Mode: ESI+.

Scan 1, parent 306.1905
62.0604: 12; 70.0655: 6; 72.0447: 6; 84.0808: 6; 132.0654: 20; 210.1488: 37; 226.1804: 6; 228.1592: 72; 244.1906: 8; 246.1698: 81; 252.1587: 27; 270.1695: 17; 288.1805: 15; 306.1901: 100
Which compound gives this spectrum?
C14H28NO6+; most likely C14H27NO6 as [M+H]+. No structure assigned. Observed at 2.3 min.
Peaks:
62.0604 = C2H8NO+
70.0655 = C4H8N+
72.0447 = C3H6NO+
84.0808 = C5H10N+
132.0654 = C5H10NO3+
210.1488 = C12H20NO2+ (loss of C2H8O4)
226.1804 = C13H24NO2+ (loss of CH4O4)
228.1592 = C12H22NO3+ (loss of C2H6O3)
244.1906 = C13H26NO3+ (loss of CH2O3)
246.1698 = C12H24NO4+ (loss of C2H4O2)
252.1587 = C14H22NO3+ (loss of 3 H2O)
270.1695 = C14H24NO4+ (loss of 2 H2O)
288.1805 = C14H26NO5+ (loss of H2O)
306.1901 = precursor

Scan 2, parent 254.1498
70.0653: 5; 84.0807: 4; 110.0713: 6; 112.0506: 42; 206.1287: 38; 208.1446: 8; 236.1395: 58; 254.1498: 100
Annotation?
C12H20N3O3+; most likely C12H19N3O3 as [M+H]+. No structure assigned. Observed at 2.3 min.
Peaks:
70.0653 = C4H8N+
84.0807 = C5H10N+
110.0713 = C5H8N3+
112.0506 = C4H6N3O+
206.1287 = C11H16N3O+ (loss of CH4O2)
208.1446 = C11H18N3O+ (loss of CH2O2)
236.1395 = C12H18N3O2+ (loss of H2O)
254.1498 = precursor

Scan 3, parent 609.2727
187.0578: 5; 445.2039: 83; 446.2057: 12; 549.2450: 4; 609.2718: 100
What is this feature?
No annotation. Observed at 2.3 min.

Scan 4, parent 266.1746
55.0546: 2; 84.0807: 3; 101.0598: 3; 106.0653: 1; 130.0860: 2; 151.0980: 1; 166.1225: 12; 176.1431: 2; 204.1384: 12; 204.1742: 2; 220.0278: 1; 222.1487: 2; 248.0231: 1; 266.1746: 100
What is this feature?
The ion is C15H24NO3+. Observed at 2.3 min.
Peaks:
55.0546 = C4H7+
84.0807 = C5H10N+
101.0598 = C5H9O2+
106.0653 = C7H8N+
130.0860 = C6H12NO2+
166.1225 = C10H16NO+
176.1431 = C12H18N+ (loss of C3H6O3)
204.1384 = C13H18NO+ (loss of C2H6O2)
204.1742 = C14H22N+ (loss of CH2O3)
222.1487 = C13H20NO2+ (loss of C2H4O)
266.1746 = precursor

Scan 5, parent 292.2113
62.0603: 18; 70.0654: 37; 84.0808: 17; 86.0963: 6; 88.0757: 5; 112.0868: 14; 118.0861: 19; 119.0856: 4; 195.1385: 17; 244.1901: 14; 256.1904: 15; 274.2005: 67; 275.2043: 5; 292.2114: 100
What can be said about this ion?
C14H30NO5+; most likely C14H29NO5 as [M+H]+. No structure assigned. Observed at 2.3 min.
Peaks:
62.0603 = C2H8NO+
70.0654 = C4H8N+
84.0808 = C5H10N+
86.0963 = C5H12N+
88.0757 = C4H10NO+
118.0861 = C5H12NO2+
119.0856 = C9H11+
195.1385 = C12H19O2+ (loss of C2H11NO3)
244.1901 = C13H26NO3+ (loss of CH4O2)
256.1904 = C14H26NO3+ (loss of 2 H2O)
274.2005 = C14H28NO4+ (loss of H2O)
292.2114 = precursor

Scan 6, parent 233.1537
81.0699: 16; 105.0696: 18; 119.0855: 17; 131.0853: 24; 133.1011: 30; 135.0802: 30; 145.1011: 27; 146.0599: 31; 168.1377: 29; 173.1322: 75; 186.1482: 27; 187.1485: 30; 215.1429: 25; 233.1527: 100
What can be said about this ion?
The ion is C15H21O2+. Observed at 2.4 min.
Peaks:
81.0699 = C6H9+
105.0696 = C8H9+
119.0855 = C9H11+
131.0853 = C10H11+
133.1011 = C10H13+
135.0802 = C9H11O+ (loss of C6H10O)
145.1011 = C11H13+ (loss of C4H8O2)
173.1322 = C13H17+ (loss of C2H4O2)
187.1485 = C14H19+ (loss of CH2O2)
215.1429 = C15H19O+ (loss of H2O)
233.1527 = precursor

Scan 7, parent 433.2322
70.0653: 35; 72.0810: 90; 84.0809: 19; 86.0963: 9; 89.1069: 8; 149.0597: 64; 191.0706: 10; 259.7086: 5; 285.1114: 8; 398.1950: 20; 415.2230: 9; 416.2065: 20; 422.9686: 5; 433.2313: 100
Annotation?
The ion is C23H33N2O6+. Observed at 2.4 min.
Peaks:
70.0653 = C4H8N+
72.0810 = C4H10N+
84.0809 = C5H10N+
86.0963 = C5H12N+
89.1069 = C4H13N2+
149.0597 = C9H9O2+
191.0706 = C11H11O3+
285.1114 = C17H17O4+
398.1950 = C23H28NO5+ (loss of H2O + NH3)
415.2230 = C23H31N2O5+ (loss of H2O)
416.2065 = C23H30NO6+ (loss of NH3)
433.2313 = precursor

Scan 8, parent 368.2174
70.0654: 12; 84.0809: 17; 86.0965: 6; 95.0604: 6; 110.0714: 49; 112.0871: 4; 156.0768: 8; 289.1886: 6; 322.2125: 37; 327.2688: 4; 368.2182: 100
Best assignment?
C18H30N3O5+; most likely C18H29N3O5 as [M+H]+. No structure assigned. Class: Carboxylic acids and derivatives. Observed at 2.4 min.
Peaks:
70.0654 = C4H8N+
84.0809 = C5H10N+
86.0965 = C5H12N+
95.0604 = C5H7N2+
110.0714 = C5H8N3+
112.0871 = C5H10N3+
156.0768 = C6H10N3O2+
322.2125 = C17H28N3O3+ (loss of CH2O2)
368.2182 = precursor
Ranked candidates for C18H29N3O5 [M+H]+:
O=C(O)CCCCCCCCCCC(=O)NC(Cc1cnc[nH]1)C(=O)O (in silico) (0.21)
not listed (0.79)

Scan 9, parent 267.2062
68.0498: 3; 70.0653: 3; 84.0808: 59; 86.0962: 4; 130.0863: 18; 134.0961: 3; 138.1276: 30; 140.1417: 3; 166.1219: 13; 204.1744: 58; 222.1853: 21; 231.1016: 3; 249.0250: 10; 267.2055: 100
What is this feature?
The ion is C15H27N2O2+. Class: Carboxylic acids and derivatives. Observed at 2.4 min.
Peaks:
68.0498 = C4H6N+
70.0653 = C4H8N+
84.0808 = C5H10N+
86.0962 = C5H12N+
130.0863 = C6H12NO2+
134.0961 = C9H12N+
138.1276 = C9H16N+
166.1219 = C10H16NO+
204.1744 = C14H22N+ (loss of CH5NO2)
222.1853 = C14H24NO+ (loss of CH3NO)
267.2055 = precursor

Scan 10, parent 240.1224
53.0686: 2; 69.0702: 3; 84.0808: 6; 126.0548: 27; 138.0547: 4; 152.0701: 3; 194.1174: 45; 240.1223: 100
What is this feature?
C12H18NO4+; most likely C12H17NO4 as [M+H]+. No structure assigned. Observed at 2.4 min.
Peaks:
69.0702 = C5H9+
84.0808 = C5H10N+
126.0548 = C6H8NO2+
138.0547 = C7H8NO2+
152.0701 = C8H10NO2+ (loss of C4H8O2)
194.1174 = C11H16NO2+ (loss of CH2O2)
240.1223 = precursor
Ranked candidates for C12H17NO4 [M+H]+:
Cc1c(O)c(=O)ccn1C(CC(C)C)C(=O)O (0.14)
Cc1cc(O)cc(=O)n1C(CC(C)C)C(=O)O (0.10)
CCC(C)C(C(=O)O)n1ccc(=O)c(O)c1C (0.04)
not listed (0.72)

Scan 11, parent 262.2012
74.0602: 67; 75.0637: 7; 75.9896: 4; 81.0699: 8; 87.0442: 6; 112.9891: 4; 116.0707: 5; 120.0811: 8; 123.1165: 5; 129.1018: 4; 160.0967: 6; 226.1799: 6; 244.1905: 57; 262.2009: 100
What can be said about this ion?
C13H28NO4+; most likely C13H27NO4 as [M+H]+. No structure assigned. Observed at 2.4 min.
Peaks:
74.0602 = C3H8NO+
81.0699 = C6H9+
87.0442 = C4H7O2+
116.0707 = C5H10NO2+
120.0811 = C8H10N+
123.1165 = C9H15+
160.0967 = C7H14NO3+
226.1799 = C13H24NO2+ (loss of 2 H2O)
244.1905 = C13H26NO3+ (loss of H2O)
262.2009 = precursor

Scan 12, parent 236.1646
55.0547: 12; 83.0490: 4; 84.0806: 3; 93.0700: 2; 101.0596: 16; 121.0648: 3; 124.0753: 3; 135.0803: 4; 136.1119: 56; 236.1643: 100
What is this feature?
The ion is C14H22NO2+. Observed at 2.5 min.
Peaks:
55.0547 = C4H7+
83.0490 = C5H7O+
84.0806 = C5H10N+
93.0700 = C7H9+
101.0596 = C5H9O2+
121.0648 = C8H9O+
124.0753 = C7H10NO+
135.0803 = C9H11O+
136.1119 = C9H14N+
236.1643 = precursor

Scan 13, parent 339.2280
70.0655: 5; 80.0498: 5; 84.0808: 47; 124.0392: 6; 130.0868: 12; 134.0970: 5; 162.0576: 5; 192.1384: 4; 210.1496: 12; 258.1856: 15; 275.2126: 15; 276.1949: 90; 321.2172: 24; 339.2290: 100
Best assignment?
Ion formula probably C18H31N2O4+. Observed at 2.5 min.
Peaks:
70.0655 = C4H8N+
80.0498 = C5H6N+
84.0808 = C5H10N+
124.0392 = C6H6NO2+
130.0868 = C6H12NO2+
134.0970 = C9H12N+
192.1384 = C12H18NO+
210.1496 = C12H20NO2+
258.1856 = C17H24NO+ (loss of CH7NO3)
275.2126 = C17H27N2O+ (loss of CH2O2 + H2O)
276.1949 = C17H26NO2+ (loss of CH5NO2)
321.2172 = C18H29N2O3+ (loss of H2O)
339.2290 = precursor
Ranked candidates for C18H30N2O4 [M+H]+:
NC(CCCCn1cccc1CCCCCCCC(=O)O)C(=O)O (in silico) (0.16)
not listed (0.84)

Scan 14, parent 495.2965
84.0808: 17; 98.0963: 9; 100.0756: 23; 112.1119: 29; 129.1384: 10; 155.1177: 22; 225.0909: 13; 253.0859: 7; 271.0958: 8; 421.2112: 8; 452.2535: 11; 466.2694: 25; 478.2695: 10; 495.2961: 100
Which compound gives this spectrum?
C28H39N4O4+; most likely C28H38N4O4 as [M+H]+. No structure assigned. Class: Macrolactams. Observed at 2.5 min.
Peaks:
84.0808 = C5H10N+
98.0963 = C6H12N+
100.0756 = C5H10NO+
112.1119 = C7H14N+
129.1384 = C7H17N2+
155.1177 = C8H15N2O+
225.0909 = C15H13O2+
253.0859 = C16H13O3+
271.0958 = C16H15O4+
421.2112 = C25H29N2O4+ (loss of C3H10N2)
452.2535 = C26H34N3O4+ (loss of C2H5N)
466.2694 = C27H36N3O4+ (loss of CH3N)
478.2695 = C28H36N3O4+ (loss of NH3)
495.2961 = precursor
Ranked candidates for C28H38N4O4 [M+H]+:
O=C1CC2NCCCNCCCCN(CCCN1)C(=O)CCc1ccc(O)c(c1)Oc1ccc2cc1 (in silico) (0.18)
not listed (0.82)

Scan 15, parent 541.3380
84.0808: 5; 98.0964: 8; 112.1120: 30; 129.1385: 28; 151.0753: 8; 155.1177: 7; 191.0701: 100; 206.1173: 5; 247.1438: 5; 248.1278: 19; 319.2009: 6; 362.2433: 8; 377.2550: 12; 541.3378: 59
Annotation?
C30H45N4O5+; most likely C30H44N4O5 as [M+H]+. No structure assigned. Observed at 2.6 min.
Peaks:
84.0808 = C5H10N+
98.0964 = C6H12N+
112.1120 = C7H14N+
129.1385 = C7H17N2+
151.0753 = C9H11O2+
155.1177 = C8H15N2O+
191.0701 = C11H11O3+
206.1173 = C12H16NO2+
247.1438 = C14H19N2O2+
248.1278 = C14H18NO3+
319.2009 = C18H27N2O3+
362.2433 = C20H32N3O3+
377.2550 = C20H33N4O3+
541.3378 = precursor

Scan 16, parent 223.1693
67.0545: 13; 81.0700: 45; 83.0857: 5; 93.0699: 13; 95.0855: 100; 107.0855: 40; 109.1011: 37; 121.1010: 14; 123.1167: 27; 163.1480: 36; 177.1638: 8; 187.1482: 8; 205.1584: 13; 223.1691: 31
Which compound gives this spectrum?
The ion is C14H23O2+. Observed at 2.6 min.
Peaks:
67.0545 = C5H7+
81.0700 = C6H9+
83.0857 = C6H11+
93.0699 = C7H9+
95.0855 = C7H11+
107.0855 = C8H11+
109.1011 = C8H13+
121.1010 = C9H13+
123.1167 = C9H15+
163.1480 = C12H19+ (loss of C2H4O2)
177.1638 = C13H21+ (loss of CH2O2)
187.1482 = C14H19+ (loss of 2 H2O)
205.1584 = C14H21O+ (loss of H2O)
223.1691 = precursor

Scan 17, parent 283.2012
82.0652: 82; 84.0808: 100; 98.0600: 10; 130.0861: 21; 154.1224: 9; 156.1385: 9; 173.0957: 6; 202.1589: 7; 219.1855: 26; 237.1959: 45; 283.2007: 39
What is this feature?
The ion is C15H27N2O3+. Class: Carboxylic acids and derivatives. Observed at 2.6 min.
Peaks:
82.0652 = C5H8N+
84.0808 = C5H10N+
98.0600 = C5H8NO+
130.0861 = C6H12NO2+
154.1224 = C9H16NO+
156.1385 = C9H18NO+
173.0957 = C12H13O+
202.1589 = C14H20N+ (loss of CH7NO3)
219.1855 = C14H23N2+ (loss of CH2O2 + H2O)
237.1959 = C14H25N2O+ (loss of CH2O2)
283.2007 = precursor

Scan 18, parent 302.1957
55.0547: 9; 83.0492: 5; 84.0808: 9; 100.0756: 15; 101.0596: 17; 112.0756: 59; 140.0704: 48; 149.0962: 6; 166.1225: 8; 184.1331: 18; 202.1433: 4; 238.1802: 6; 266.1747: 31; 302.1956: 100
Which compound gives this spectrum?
C15H28NO5+; most likely C15H27NO5 as [M+H]+. No structure assigned. Observed at 2.6 min.
Peaks:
55.0547 = C4H7+
83.0492 = C5H7O+
84.0808 = C5H10N+
100.0756 = C5H10NO+
101.0596 = C5H9O2+
112.0756 = C6H10NO+
140.0704 = C7H10NO2+
149.0962 = C10H13O+
166.1225 = C10H16NO+
184.1331 = C10H18NO2+
202.1433 = C10H20NO3+
238.1802 = C14H24NO2+ (loss of CH2O2 + H2O)
266.1747 = C15H24NO3+ (loss of 2 H2O)
302.1956 = precursor

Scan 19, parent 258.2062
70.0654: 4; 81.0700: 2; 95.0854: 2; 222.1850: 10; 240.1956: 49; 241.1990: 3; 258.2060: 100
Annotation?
C14H28NO3+; most likely C14H27NO3 as [M+H]+. No structure assigned. Observed at 2.6 min.
Peaks:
70.0654 = C4H8N+
81.0700 = C6H9+
95.0854 = C7H11+
222.1850 = C14H24NO+ (loss of 2 H2O)
240.1956 = C14H26NO2+ (loss of H2O)
258.2060 = precursor
Ranked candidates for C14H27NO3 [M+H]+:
CC1NC(CCCCCCCC(=O)O)CCC1O (0.21)
not listed (0.79)

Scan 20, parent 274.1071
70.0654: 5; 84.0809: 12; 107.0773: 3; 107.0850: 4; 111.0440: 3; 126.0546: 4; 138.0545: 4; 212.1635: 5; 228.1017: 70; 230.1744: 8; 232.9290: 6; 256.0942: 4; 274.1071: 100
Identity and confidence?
The ion is C15H16NO4+. Observed at 2.7 min.
Peaks:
70.0654 = C4H8N+
84.0809 = C5H10N+
107.0850 = C8H11+
111.0440 = C6H7O2+
126.0546 = C6H8NO2+
138.0545 = C7H8NO2+
228.1017 = C14H14NO2+ (loss of CH2O2)
274.1071 = precursor
Ranked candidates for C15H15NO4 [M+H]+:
2-[(1,4-dioxonaphthalen-2-yl)amino]-3-methylbutanoic acid, CC(C)C(NC1=CC(=O)c2ccccc2C1=O)C(=O)O (0.08)
Cc1cc(O)cc(=O)n1C(Cc1ccccc1)C(=O)O (0.04)
not listed (0.88)

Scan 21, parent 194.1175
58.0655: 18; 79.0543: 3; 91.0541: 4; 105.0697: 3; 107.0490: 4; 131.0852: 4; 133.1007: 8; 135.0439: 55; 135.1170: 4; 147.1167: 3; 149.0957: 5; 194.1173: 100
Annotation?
The ion is C11H16NO2+. Observed at 2.7 min.
Peaks:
58.0655 = C3H8N+
79.0543 = C6H7+
91.0541 = C7H7+
105.0697 = C8H9+ (loss of C3H7NO2)
107.0490 = C7H7O+ (loss of C4H9NO)
131.0852 = C10H11+ (loss of CH5NO2)
133.1007 = C10H13+ (loss of CH3NO2)
135.0439 = C8H7O2+ (loss of C3H9N)
135.1170 = C10H15+ (loss of CHNO2)
149.0957 = C10H13O+ (loss of CH3NO)
194.1173 = precursor
Ranked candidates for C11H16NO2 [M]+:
(4-carboxyphenyl)methyl-trimethylazanium, C[N+](C)(C)Cc1ccc(C(=O)O)cc1 (0.30)
not listed (0.70)

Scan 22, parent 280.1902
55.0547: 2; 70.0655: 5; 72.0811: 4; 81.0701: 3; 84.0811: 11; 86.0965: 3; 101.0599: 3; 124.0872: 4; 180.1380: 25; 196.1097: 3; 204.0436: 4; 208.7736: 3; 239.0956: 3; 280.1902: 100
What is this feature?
The ion is C16H26NO3+. Observed at 2.7 min.
Peaks:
55.0547 = C4H7+
70.0655 = C4H8N+
72.0811 = C4H10N+
81.0701 = C6H9+
84.0811 = C5H10N+
86.0965 = C5H12N+
101.0599 = C5H9O2+
180.1380 = C11H18NO+
196.1097 = C11H16O3+•
280.1902 = precursor

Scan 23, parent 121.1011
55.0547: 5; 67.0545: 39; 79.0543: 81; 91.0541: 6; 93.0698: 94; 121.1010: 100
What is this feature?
The ion is C9H13+. Observed at 2.7 min.
Peaks:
55.0547 = C4H7+ (loss of C5H6)
67.0545 = C5H7+ (loss of C4H6)
79.0543 = C6H7+ (loss of C3H6)
91.0541 = C7H7+ (loss of C2H6)
93.0698 = C7H9+ (loss of C2H4)
121.1010 = precursor

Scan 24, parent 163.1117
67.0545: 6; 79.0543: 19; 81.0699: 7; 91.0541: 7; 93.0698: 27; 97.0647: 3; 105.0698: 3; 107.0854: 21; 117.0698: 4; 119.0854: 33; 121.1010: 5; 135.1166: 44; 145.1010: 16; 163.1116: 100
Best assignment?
The ion is C11H15O+. Observed at 2.7 min.
Peaks:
67.0545 = C5H7+ (loss of C6H8O)
79.0543 = C6H7+ (loss of C5H8O)
81.0699 = C6H9+ (loss of C5H6O)
91.0541 = C7H7+ (loss of C4H8O)
93.0698 = C7H9+ (loss of C4H6O)
97.0647 = C6H9O+ (loss of C5H6)
105.0698 = C8H9+ (loss of C3H6O)
107.0854 = C8H11+ (loss of C3H4O)
117.0698 = C9H9+ (loss of C2H6O)
119.0854 = C9H11+ (loss of C2H4O)
121.1010 = C9H13+ (loss of C2H2O)
135.1166 = C10H15+ (loss of CO)
145.1010 = C11H13+ (loss of H2O)
163.1116 = precursor

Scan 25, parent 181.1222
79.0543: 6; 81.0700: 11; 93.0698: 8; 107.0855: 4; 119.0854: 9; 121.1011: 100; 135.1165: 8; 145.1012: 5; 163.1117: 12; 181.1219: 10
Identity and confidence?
C11H17O2+; most likely C11H16O2 as [M+H]+. No structure assigned. Observed at 2.7 min.
Peaks:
79.0543 = C6H7+
81.0700 = C6H9+
93.0698 = C7H9+ (loss of C4H8O2)
107.0855 = C8H11+ (loss of C3H6O2)
119.0854 = C9H11+ (loss of C2H6O2)
121.1011 = C9H13+ (loss of C2H4O2)
135.1165 = C10H15+ (loss of CH2O2)
145.1012 = C11H13+ (loss of 2 H2O)
163.1117 = C11H15O+ (loss of H2O)
181.1219 = precursor

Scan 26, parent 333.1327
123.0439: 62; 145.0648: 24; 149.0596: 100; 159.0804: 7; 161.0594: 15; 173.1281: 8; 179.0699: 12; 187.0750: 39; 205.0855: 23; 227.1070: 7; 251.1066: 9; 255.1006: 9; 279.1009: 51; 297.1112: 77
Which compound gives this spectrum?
The ion is C18H21O6+. Observed at 2.7 min.
Peaks:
123.0439 = C7H7O2+
145.0648 = C10H9O+
149.0596 = C9H9O2+
159.0804 = C11H11O+
161.0594 = C10H9O2+
179.0699 = C10H11O3+
187.0750 = C12H11O2+
205.0855 = C12H13O3+
227.1070 = C15H15O2+
251.1066 = C17H15O2+ (loss of CH6O4)
255.1006 = C16H15O3+ (loss of C2H6O3)
279.1009 = C18H15O3+ (loss of 3 H2O)
297.1112 = C18H17O4+ (loss of 2 H2O)

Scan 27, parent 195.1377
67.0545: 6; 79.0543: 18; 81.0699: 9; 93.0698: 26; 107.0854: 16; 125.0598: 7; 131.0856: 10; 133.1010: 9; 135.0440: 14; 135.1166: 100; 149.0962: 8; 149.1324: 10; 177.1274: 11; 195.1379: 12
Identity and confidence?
The ion is C12H19O2+. Observed at 2.7 min.
Peaks:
67.0545 = C5H7+
79.0543 = C6H7+
81.0699 = C6H9+
93.0698 = C7H9+
107.0854 = C8H11+ (loss of C4H8O2)
125.0598 = C7H9O2+ (loss of C5H10)
131.0856 = C10H11+ (loss of C2H8O2)
133.1010 = C10H13+ (loss of C2H6O2)
135.1166 = C10H15+ (loss of C2H4O2)
149.0962 = C10H13O+ (loss of C2H6O)
149.1324 = C11H17+ (loss of CH2O2)
177.1274 = C12H17O+ (loss of H2O)
195.1379 = precursor

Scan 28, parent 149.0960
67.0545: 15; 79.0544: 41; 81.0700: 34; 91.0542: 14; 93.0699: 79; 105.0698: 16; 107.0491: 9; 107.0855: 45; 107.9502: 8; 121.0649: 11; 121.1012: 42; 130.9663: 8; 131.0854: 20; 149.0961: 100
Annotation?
The ion is C10H13O+. Observed at 2.7 min.
Peaks:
67.0545 = C5H7+ (loss of C5H6O)
79.0544 = C6H7+ (loss of C4H6O)
81.0700 = C6H9+ (loss of C4H4O)
91.0542 = C7H7+ (loss of C3H6O)
93.0699 = C7H9+ (loss of C3H4O)
105.0698 = C8H9+ (loss of C2H4O)
107.0491 = C7H7O+ (loss of C3H6)
107.0855 = C8H11+ (loss of C2H2O)
121.0649 = C8H9O+ (loss of C2H4)
121.1012 = C9H13+ (loss of CO)
131.0854 = C10H11+ (loss of H2O)
149.0961 = precursor

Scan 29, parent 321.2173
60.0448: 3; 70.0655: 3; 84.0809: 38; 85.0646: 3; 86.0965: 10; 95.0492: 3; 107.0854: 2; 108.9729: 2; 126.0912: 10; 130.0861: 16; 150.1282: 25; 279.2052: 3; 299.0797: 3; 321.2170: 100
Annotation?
The ion is C18H29N2O3+. This ion alone may not settle the call. Observed at 2.7 min.
Peaks:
60.0448 = C2H6NO+
70.0655 = C4H8N+
84.0809 = C5H10N+
85.0646 = C5H9O+
86.0965 = C5H12N+
95.0492 = C6H7O+
107.0854 = C8H11+
126.0912 = C7H12NO+
130.0861 = C6H12NO2+
150.1282 = C10H16N+
321.2170 = precursor

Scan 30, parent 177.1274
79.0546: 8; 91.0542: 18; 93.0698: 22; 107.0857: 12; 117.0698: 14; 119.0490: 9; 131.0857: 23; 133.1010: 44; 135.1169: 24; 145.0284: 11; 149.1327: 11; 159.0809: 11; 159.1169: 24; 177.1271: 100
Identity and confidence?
The ion is C12H17O+. Observed at 2.7 min.
Peaks:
79.0546 = C6H7+ (loss of C6H10O)
91.0542 = C7H7+ (loss of C5H10O)
93.0698 = C7H9+ (loss of C5H8O)
107.0857 = C8H11+ (loss of C4H6O)
117.0698 = C9H9+ (loss of C3H8O)
119.0490 = C8H7O+ (loss of C4H10)
131.0857 = C10H11+ (loss of C2H6O)
133.1010 = C10H13+ (loss of C2H4O)
135.1169 = C10H15+ (loss of C2H2O)
149.1327 = C11H17+ (loss of CO)
159.1169 = C12H15+ (loss of H2O)
177.1271 = precursor

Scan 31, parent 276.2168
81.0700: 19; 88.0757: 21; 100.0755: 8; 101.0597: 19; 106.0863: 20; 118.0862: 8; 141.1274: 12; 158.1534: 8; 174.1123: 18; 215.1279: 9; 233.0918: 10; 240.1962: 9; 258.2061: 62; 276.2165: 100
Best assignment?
The ion is C14H30NO4+. Observed at 2.7 min.
Peaks:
81.0700 = C6H9+
88.0757 = C4H10NO+
100.0755 = C5H10NO+
101.0597 = C5H9O2+
106.0863 = C4H12NO2+
118.0862 = C5H12NO2+
141.1274 = C9H17O+
158.1534 = C9H20NO+
174.1123 = C8H16NO3+
240.1962 = C14H26NO2+ (loss of 2 H2O)
258.2061 = C14H28NO3+ (loss of H2O)
276.2165 = precursor

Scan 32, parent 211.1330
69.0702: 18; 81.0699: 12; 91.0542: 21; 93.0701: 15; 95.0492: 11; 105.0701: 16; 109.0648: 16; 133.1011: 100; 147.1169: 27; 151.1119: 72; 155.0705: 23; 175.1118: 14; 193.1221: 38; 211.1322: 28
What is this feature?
Jasmonic acid, C12H18O3, [M+H]+, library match (level 2). SMILES CCC=CCC1C(=O)CCC1CC(=O)O. Observed at 2.7 min.
Peaks:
69.0702 = C5H9+ (piece *CC=CCC)
81.0699 = C6H9+
91.0542 = C7H7+
93.0701 = C7H9+
95.0492 = C6H7O+
105.0701 = C8H9+
109.0648 = C7H9O+
133.1011 = C10H13+ (loss of C2H6O3)
147.1169 = C11H15+ (loss of CH2O2 + H2O)
151.1119 = C10H15O+ (piece *C1CCC(=O)C1CC=CCC)
155.0705 = C8H11O3+ (piece *CC1C(=O)CCC1CC(=O)O)
175.1118 = C12H15O+ (loss of 2 H2O)
193.1221 = C12H17O2+ (loss of H2O)
211.1322 = precursor

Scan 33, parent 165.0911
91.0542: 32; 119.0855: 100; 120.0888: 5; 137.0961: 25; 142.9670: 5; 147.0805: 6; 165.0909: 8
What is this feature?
The ion is C10H13O2+. Observed at 2.7 min.
Peaks:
91.0542 = C7H7+ (loss of C3H6O2)
119.0855 = C9H11+ (loss of CH2O2)
137.0961 = C9H13O+ (loss of CO)
147.0805 = C10H11O+ (loss of H2O)
165.0909 = precursor

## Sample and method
Sample origin: Mus musculus
Acquired on: Q Exactive
Preparation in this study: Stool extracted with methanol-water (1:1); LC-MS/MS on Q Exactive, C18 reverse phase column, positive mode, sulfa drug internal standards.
Extract: methanol-water (1:1)
Material: stool
Treatment: MV
Time: post stress
Latitude and longitude as deposited: 42.06 N, 87.67 W
Strain: C57BL/6N
Sleep: sleep deprivation
Method: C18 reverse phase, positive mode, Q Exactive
Project: ONR Primary - Stool
Keywords: sleep, GNPS, ONR, Stool, Metabolomics
